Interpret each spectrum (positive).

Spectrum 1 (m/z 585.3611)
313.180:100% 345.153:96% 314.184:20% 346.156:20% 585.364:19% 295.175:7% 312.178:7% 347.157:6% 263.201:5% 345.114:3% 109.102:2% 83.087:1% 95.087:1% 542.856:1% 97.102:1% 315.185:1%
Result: Unknown. RT 7.0 min.

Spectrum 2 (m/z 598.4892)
89.060:100% 133.086:53% 85.102:16%(C6H13+) 177.112:14% 90.064:9% 134.089:8% 97.102:6%(C7H13+) 87.045:5%(C4H7O2+) 117.091:5%(C6H13O2+) 83.086:4%(C6H11+) 81.070:4%(C6H9+) 371.227:4%(C16H35O9+) 582.466:4% 299.295:3% 95.086:3% 447.347:3% 581.461:3% 111.117:3%
Result: Composition C31H68NO9+; not identified further. Class: Organooxygen compounds. RT 5.9 min.

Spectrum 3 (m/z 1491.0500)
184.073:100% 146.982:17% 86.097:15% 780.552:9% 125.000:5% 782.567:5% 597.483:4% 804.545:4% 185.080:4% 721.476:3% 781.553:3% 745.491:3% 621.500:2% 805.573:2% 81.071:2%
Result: No confident match or formula. RT 6.6 min.

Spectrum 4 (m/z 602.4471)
89.060:100%(C4H9O2+) 133.086:54%(C6H13O3+) 85.102:20%(C6H13+) 177.112:17%(C8H17O4+) 215.201:9%(C13H27O2+) 117.091:8%(C6H13O2+) 87.046:8%(C4H7O2+) 227.128:7% 259.231:5% 585.433:5% 134.091:4% 90.064:4% 447.354:4% 127.150:4%(C9H19+) 171.176:2%(C11H23O+) 399.244:2% 97.103:2%(C7H13+) 189.114:2%
Result: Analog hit: Polidocanol | CCCCCCCCCCCCOCCOCCOCCOCCOCCOCCOCCOCCOCCO | [M+NH4]+ | delta +1.9793 | +O -CH2. Ion C29H64NO11+, neutral C29H60O11. The scaffold is a hypothesis. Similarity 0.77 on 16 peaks. RT 5.1 min.

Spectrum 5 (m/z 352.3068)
89.060:100% 133.086:37% 335.281:36%(C18H39O5+) 195.123:34%(C8H19O5+) 85.102:20%(C6H13+) 336.285:12% 177.112:12% 95.086:10%(C7H11+) 107.072:9%(C4H11O3+) 81.071:8%(C6H9+) 123.119:7%(C9H15+) 83.087:7%(C6H11+) 229.219:5% 107.087:3% 135.118:3% 109.102:3% 151.099:3% 185.156:3%
Result: Ion C18H42NO5+, likely [M+NH4]+ of C18H38O5; structure open. Class: Organooxygen compounds. RT 5.3 min.
Chance of each structure for C18H38O5 [M+NH4]+: 2-[2-[2-(2-decoxyethoxy)ethoxy]ethoxy]ethanol, CCCCCCCCCCOCCOCCOCCOCCO: 0.37; 2-[2-[2-[2-(8-methylnonoxy)ethoxy]ethoxy]ethoxy]ethanol, CC(C)CCCCCCCOCCOCCOCCOCCO: 0.05; other: 0.58

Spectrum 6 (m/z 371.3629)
282.279:100%(C18H36NO+) 90.092:29%(C4H12NO+) 283.282:22% 371.363:5%(precursor) 284.285:2% 91.096:1% 83.087:1% 268.268:1% 81.071:1%
Result: Ion C22H47N2O2+, likely [M]+ of C22H47N2O2; structure open. RT 5.2 min.
Chance of each structure for C22H47N2O2 [M]+: CCCCCCCCCCCCCCC(=O)NCCC[N+](C)(C)CCO: 0.24; CCCCCCCCCCCCCCCC(=O)NCC[N+](C)(C)CCO (in silico): 0.15; other: 0.61

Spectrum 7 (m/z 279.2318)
133.065:100%(C9H9O+) 95.086:45%(C7H11+) 81.070:42%(C6H9+) 149.023:30% 109.102:29%(C8H13+) 113.096:26%(C7H13O+) 85.102:26%(C6H13+) 133.103:19%(C10H13+) 135.117:18%(C10H15+) 107.086:18%(C8H11+) 123.117:17%(C9H15+) 263.205:15% 93.071:15%(C7H9+) 121.102:14%(C9H13+) 149.135:11%(C11H17+) 83.087:11%(C6H11+) 172.099:11% 87.045:9%(C4H7O2+)
Result: Composition C18H31O2+; not identified further. RT 5.1 min.

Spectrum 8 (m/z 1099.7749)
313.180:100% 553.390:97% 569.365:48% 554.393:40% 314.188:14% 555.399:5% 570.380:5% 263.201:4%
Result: Unknown. RT 6.6 min.

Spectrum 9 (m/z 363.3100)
89.060:100% 133.086:35% 85.102:20%(C6H13+) 195.123:19%(C8H19O5+) 107.071:7%(C4H11O3+) 151.099:7% 177.113:6% 95.087:5%(C7H11+) 317.252:4% 90.065:4% 83.087:3% 81.071:3% 97.103:3% 123.118:3% 87.045:3% 134.091:2% 121.103:2% 109.103:2%
Result: Composition C20H43O5+; not identified further. Class: Organooxygen compounds. RT 5.6 min.

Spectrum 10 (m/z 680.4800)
495.266:100%(C30H40O4P+) 439.203:56%(C26H32O4P+) 551.328:48%(C34H48O4P+) 607.391:44%(C38H56O4P+) 496.269:39% 383.141:30%(C22H24O4P+) 663.453:28%(C42H64O4P+) 608.394:23%(C37H55NO4P+) 552.332:21% 440.206:18% 664.457:17%(C41H63NO4P+) 327.077:13%(C18H16O4P+) 384.144:8% 497.273:4% 609.398:3% 553.335:3% 665.460:2% 328.080:2%
Result: Composition C42H67NO4P+; not identified further. Class: Organic phosphoric acids and derivatives. RT 5.9 min.

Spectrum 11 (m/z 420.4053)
89.060:100% 151.096:71%(C6H15O4+) 133.086:40% 149.023:40% 85.103:19%(C6H13+) 150.029:15% 403.380:9%(C24H51O4+) 109.103:8%(C8H13+) 97.103:8%(C7H13+) 95.087:7%(C7H11+) 81.071:6%(C6H9+) 87.045:6%(C4H7O2+) 123.118:5%(C9H15+) 83.087:5%(C6H11+) 90.064:5% 107.072:5%(C4H11O3+) 375.366:5% 404.385:4%
Result: Ion C24H54NO4+, likely [M+NH4]+ of C24H50O4; structure open. RT 6.3 min.
Chance of each structure for C24H50O4 [M+NH4]+: 2-[2-(2-octadecoxyethoxy)ethoxy]ethanol, CCCCCCCCCCCCCCCCCCOCCOCCOCCO: 0.43; CC(C)CCCCCCCCCCCCCCCOCCOCCOCCO (in silico): 0.08; other: 0.49

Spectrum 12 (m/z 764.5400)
575.502:100% 576.507:52% 95.086:33%(C7H11+) 81.071:28%(C6H9+) 577.517:26% 574.489:16% 109.102:15%(C8H13+) 83.087:12%(C6H11+) 85.103:9%(C6H13+) 164.010:8%(C4H7NO4P+) 97.103:7%(C7H13+) 120.968:7%(C2H2O4P+) 123.119:6% 93.071:6%(C7H9+) 313.278:6% 121.103:6%(C9H13+) 107.087:5%(C8H11+) 239.241:5%
Result: [M+NH4]+ of PG 34:2, C40H75O10P (rule-based lipid annotation). RT 6.7 min.

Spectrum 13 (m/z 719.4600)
621.484:100%(C39H66NaO4+) 622.490:61% 120.966:53% 577.511:50% 81.071:44%(C6H9+) 95.086:38%(C7H11+) 599.505:38%(C37H68NaO4+) 269.251:30% 109.103:22%(C8H13+) 297.283:22% 83.086:16%(C6H11+) 578.520:12% 600.515:12% 283.266:12%(C18H35O2+) 184.075:11% 121.103:10%(C9H13+) 123.118:10%(C9H15+) 576.518:8%
Result: Composition C39H69NaO8P+; not identified further. This ion alone may not settle the call. RT 7.5 min.

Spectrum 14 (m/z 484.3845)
89.060:100%(C4H9O2+) 133.086:59%(C6H13O3+) 85.102:25%(C6H13+) 177.112:18%(C8H17O4+) 467.358:14%(C24H51O8+) 229.216:9%(C14H29O2+) 327.201:9%(C14H31O8+) 273.242:5% 117.091:5%(C6H13O2+) 468.361:5% 90.063:5% 185.190:4%(C12H25O+) 134.089:4% 141.164:4% 87.045:3% 313.273:3% 99.117:3% 83.086:3%
Result: Ion C24H54NO8+, likely [M+NH4]+ of C24H50O8; structure open. Class: Organooxygen compounds. RT 5.3 min.
Chance of each structure for C24H50O8 [M+NH4]+: CCCCCCCCCCOCCOCCOCCOCCOCCOCCOCCO: 0.50; other: 0.50

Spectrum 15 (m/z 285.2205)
285.221:100%(precursor) 135.080:17%(C9H11O+) 95.086:5%(C7H11+) 123.117:4%(C9H15+) 109.102:4%(C8H13+) 121.103:3%(C9H13+) 81.070:3%(C6H9+) 107.087:3%(C8H11+) 213.167:2% 83.087:2%(C6H11+) 135.118:2%(C10H15+) 147.119:2%(C11H15+) 269.230:2% 267.215:2% 119.087:2%(C9H11+) 145.103:2%(C11H13+) 269.252:2% 217.162:2%
Result: Composition C20H29O+; not identified further. RT 5.8 min.

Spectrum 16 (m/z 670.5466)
89.060:100% 133.086:58% 87.045:55%(C4H7O2+) 545.403:34% 177.115:25% 670.545:24%(precursor) 131.109:21%(C7H15O2+) 85.102:17%(C6H13+) 283.263:14%(C18H35O2+) 590.428:11% 546.404:10% 117.091:10%(C6H13O2+) 97.103:8%(C7H13+) 81.071:7%(C6H9+) 447.357:7% 625.502:7% 131.072:6%(C6H11O3+) 95.087:6%(C7H11+)
Result: Composition C35H76NO10+; not identified further. Class: Organooxygen compounds. RT 5.9 min.

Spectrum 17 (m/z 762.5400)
573.487:100%(C37H65O4+) 184.073:80%(C5H15NO4P+) 575.502:75% 89.060:54% 574.491:49% 95.086:41%(C7H11+) 81.070:32%(C6H9+) 133.086:28% 85.102:20%(C6H13+) 185.077:18% 109.102:18%(C8H13+) 93.070:18%(C7H9+) 83.086:14%(C6H11+) 121.101:13%(C9H13+) 421.232:13% 186.078:12% 79.055:11%(C6H7+) 107.086:11%(C8H11+)
Result: Lipid: PC O-36:7 (C44H76NO7P, [M+H]+). RT 5.4 min.

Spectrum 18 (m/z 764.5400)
575.503:100%(C37H67O4+) 576.506:52% 577.517:30% 95.086:25%(C7H11+) 81.071:24%(C6H9+) 574.491:16% 109.102:14%(C8H13+) 83.086:11%(C6H11+) 85.103:9%(C6H13+) 123.117:8%(C9H15+) 164.008:8% 97.102:8%(C7H13+) 120.966:8% 93.070:7%(C7H9+) 121.101:6%(C9H13+) 79.056:6%(C6H7+) 313.280:5% 239.240:5%
Result: Level 3: PG 34:2 | C40H75O10P | [M+NH4]+. RT 7.1 min.

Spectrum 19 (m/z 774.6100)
313.274:100%(C19H37O3+) 339.289:94%(C21H39O3+) 577.519:59%(C37H69O4+) 112.087:34% 578.522:28% 314.277:25% 340.293:23% 95.086:20%(C7H11+) 184.073:17% 81.070:16%(C6H9+) 83.086:15%(C6H11+) 109.102:12%(C8H13+) 97.102:11%(C7H13+) 85.102:10%(C6H13+) 111.092:8% 113.108:8% 121.101:7%(C9H13+) 114.103:6%
Result: Lipid: MGDG 16:0_18:1 (C43H80O10, [M+NH4]+). RT 6.0 min.

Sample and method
Mass spectrometer: Q-Exactive
Study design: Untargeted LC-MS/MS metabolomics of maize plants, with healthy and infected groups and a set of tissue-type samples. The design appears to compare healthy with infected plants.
Method: Q-Exactive LC-MS/MS
Run type: blank
Study: 3D-Maize I
